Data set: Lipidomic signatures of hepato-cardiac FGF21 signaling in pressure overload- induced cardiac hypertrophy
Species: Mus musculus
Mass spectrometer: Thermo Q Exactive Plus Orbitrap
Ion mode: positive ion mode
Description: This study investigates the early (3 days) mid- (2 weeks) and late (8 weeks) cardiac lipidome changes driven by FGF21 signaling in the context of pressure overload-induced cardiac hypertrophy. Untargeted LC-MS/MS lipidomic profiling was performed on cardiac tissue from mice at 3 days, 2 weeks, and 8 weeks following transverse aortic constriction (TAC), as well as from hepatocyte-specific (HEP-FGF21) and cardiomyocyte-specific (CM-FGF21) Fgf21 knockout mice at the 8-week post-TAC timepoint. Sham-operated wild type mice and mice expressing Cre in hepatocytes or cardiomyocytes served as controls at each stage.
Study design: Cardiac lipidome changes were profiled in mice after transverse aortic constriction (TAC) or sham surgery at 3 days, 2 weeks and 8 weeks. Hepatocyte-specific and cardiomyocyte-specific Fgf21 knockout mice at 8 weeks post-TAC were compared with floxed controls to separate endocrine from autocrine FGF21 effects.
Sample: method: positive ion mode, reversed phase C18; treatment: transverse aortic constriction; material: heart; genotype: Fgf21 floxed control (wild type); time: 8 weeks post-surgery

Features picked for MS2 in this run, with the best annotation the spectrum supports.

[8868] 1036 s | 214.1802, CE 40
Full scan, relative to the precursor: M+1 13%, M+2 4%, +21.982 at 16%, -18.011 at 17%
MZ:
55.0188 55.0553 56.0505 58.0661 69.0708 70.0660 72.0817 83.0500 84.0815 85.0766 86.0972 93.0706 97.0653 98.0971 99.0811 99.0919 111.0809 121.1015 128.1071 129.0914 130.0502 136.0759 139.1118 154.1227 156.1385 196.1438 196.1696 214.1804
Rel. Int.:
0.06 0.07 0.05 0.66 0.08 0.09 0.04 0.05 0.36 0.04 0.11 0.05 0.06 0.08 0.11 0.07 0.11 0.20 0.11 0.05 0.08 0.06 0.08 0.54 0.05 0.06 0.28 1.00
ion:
[C3H3O+] [C4H7+] [C3H6N+] [C3H8N+] [C5H9+] [C4H8N+] [C4H10N+] [C5H7O+] [C5H10N+] - [C5H12N+] [C7H9+] [C6H9O+] [C6H12N+] [C6H11O+] - [C7H11O+] [C9H13+] [C7H14NO+] [C7H13O2+] - - [C9H15O+] [C9H16NO+] [C9H18NO+] - - [C12H24NO2+ precursor]
Interpretation: Ion formula C12H24NO2+; adduct and structure open.

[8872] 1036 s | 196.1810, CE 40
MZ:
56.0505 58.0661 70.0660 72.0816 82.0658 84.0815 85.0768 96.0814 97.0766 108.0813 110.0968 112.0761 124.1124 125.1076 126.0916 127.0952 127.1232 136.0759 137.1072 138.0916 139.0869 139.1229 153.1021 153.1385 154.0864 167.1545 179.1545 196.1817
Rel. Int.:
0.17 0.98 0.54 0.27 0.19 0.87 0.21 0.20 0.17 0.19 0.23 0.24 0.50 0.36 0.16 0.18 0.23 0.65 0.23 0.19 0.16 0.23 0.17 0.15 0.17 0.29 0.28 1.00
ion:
[C3H6N+] [C3H8N+] [C4H8N+] [C4H10N+] [C5H8N+] [C5H10N+] [C4H9N2+] [C6H10N+] [C5H9N2+] [C7H10N+] [C7H12N+] - [C8H14N+] [C7H13N2+] - - [C7H15N2+] - [C8H13N2+] - - [C8H15N2+] - [C9H17N2+] - [C10H19N2+] [C11H19N2+] [C11H22N3+ precursor]
Interpretation: Ion formula C11H22N3+; adduct and structure open.

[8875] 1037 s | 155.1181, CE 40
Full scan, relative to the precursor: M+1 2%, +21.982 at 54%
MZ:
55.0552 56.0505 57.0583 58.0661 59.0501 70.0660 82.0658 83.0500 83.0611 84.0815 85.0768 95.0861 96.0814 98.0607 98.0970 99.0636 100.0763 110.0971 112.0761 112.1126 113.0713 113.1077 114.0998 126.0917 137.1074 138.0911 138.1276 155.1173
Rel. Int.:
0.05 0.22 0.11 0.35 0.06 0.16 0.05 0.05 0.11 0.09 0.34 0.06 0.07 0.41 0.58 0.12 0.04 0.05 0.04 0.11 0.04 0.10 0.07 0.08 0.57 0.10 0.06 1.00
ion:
[C4H7+] [C3H6N+] - [C3H8N+] [C3H7O+] [C4H8N+] [C5H8N+] [C5H7O+] [C4H7N2+] [C5H10N+] [C4H9N2+] [C7H11+] [C6H10N+] [C5H8NO+] [C6H12N+] - [C5H10NO+] [C7H12N+] [C6H10NO+] [C7H14N+] [C5H9N2O+] [C6H13N2+] - [C7H12NO+] [C8H13N2+] [C8H12NO+] - [C8H15N2O+ precursor]
Interpretation: Ion formula C8H15N2O+; adduct and structure open.

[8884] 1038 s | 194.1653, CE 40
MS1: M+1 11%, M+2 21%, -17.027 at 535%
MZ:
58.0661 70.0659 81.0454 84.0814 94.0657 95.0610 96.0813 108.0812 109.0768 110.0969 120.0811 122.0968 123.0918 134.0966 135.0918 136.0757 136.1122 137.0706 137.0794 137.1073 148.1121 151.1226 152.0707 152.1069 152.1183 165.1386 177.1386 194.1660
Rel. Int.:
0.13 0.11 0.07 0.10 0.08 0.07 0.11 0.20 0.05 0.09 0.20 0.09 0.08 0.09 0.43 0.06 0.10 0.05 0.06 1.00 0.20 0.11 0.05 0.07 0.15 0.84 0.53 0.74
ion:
[C3H8N+] [C4H8N+] [C4H5N2+] [C5H10N+] [C6H8N+] [C5H7N2+] [C6H10N+] [C7H10N+] [C6H9N2+] [C7H12N+] - - [C7H11N2+] - - - [C9H14N+] - - [C8H13N2+] [C10H14N+] - - - [C8H14N3+] [C10H17N2+] - [C11H20N3+ precursor]
Interpretation: Ion formula C11H20N3+; adduct and structure open.

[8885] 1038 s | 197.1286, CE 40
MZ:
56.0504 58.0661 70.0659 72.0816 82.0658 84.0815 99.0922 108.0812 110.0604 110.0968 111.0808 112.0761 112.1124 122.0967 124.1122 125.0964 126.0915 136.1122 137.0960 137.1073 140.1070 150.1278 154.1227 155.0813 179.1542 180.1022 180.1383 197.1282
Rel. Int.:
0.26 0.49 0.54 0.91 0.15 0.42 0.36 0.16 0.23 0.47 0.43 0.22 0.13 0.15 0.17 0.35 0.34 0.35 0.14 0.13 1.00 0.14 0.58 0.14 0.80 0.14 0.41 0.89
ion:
[C3H6N+] [C3H8N+] [C4H8N+] [C4H10N+] [C5H8N+] [C5H10N+] [C5H11N2+] [C7H10N+] [C6H8NO+] [C7H12N+] [C7H11O+] [C6H10NO+] [C7H14N+] - [C8H14N+] [C8H13O+] [C7H12NO+] [C9H14N+] [C9H13O+] [C8H13N2+] [C8H14NO+] - [C9H16NO+] - - [C10H14NO2+] - [C10H17N2O2+ precursor]
Interpretation: Ion formula C10H17N2O2+; adduct and structure open.
